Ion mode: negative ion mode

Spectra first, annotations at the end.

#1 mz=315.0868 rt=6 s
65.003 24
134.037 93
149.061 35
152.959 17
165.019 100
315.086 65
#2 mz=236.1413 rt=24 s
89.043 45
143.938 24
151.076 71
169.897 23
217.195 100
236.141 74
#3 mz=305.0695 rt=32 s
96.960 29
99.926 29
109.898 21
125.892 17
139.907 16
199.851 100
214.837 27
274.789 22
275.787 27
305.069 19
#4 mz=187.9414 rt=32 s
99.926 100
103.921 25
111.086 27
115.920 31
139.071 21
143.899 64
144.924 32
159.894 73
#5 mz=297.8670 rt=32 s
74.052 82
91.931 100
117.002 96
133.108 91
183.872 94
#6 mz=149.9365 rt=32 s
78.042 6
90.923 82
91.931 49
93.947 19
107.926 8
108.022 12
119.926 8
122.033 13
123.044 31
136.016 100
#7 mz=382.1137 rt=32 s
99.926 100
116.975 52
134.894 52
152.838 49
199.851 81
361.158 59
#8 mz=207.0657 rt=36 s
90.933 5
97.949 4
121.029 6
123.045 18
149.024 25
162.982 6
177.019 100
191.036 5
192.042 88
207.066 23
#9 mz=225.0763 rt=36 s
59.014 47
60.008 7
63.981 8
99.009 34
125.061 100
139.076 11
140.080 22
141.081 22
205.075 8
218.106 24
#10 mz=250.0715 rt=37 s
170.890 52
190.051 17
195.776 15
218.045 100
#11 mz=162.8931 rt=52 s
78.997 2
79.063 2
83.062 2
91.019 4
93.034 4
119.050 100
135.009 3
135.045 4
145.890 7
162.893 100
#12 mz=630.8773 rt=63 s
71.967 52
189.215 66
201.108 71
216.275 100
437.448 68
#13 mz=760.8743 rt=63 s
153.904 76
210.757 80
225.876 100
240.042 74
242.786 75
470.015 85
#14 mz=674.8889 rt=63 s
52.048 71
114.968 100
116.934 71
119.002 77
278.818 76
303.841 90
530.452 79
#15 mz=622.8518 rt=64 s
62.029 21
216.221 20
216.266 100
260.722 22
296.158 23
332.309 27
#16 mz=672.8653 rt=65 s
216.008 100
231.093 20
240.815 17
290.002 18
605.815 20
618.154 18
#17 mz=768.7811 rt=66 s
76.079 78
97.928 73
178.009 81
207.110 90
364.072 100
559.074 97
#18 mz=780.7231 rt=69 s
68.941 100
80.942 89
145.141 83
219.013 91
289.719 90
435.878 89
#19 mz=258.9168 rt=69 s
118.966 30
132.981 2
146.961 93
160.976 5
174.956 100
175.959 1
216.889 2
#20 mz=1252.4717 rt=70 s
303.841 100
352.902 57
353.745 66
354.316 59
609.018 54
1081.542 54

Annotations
1 (315.0868): The ion is C17H15O6-. Class: Flavonoids.
Fragment ions: 65.003 C4HO- | 134.037 C8H6O2-• | 149.061 C9H9O2- | 165.019 C8H5O4- | 315.086 C17H15O6- precursor
2 (236.1413): Unknown.
3 (305.0695): No annotation.
4 (187.9414): Unassigned.
5 (297.8670): Unknown.
6 (149.9365): No confident match or formula.
7 (382.1137): Not annotated.
8 (207.0657): Level 2: Sinapaldehyde | C11H12O4 | [M-H]- | COc1cc(C=CC=O)cc(OC)c1O. (Benzenoids / Phenols).
Fragment ions: 121.029 C7H5O2- | 123.045 C7H7O2- | 149.024 C8H5O3- | 177.019 C9H5O4- | 192.042 C10H8O4-• | 207.066 C11H11O4- precursor
9 (225.0763): The ion is C11H13O5-.
Fragment ions: 59.014 C2H3O2- | 99.009 C4H3O3- | 125.061 C7H9O2- | 139.076 C8H11O2-
10 (250.0715): The ion is C12H12NO5-.
Fragment ions: 190.051 C10H8NO3- | 218.045 C11H8NO4-
11 (162.8931): Unassigned.
12 (630.8773): Unassigned.
13 (760.8743): Not annotated.
14 (674.8889): No confident match or formula.
15 (622.8518): Unknown.
16 (672.8653): No annotation.
17 (768.7811): Not annotated.
18 (780.7231): Unknown.
19 (258.9168): Unknown.
20 (1252.4717): No confident match or formula.
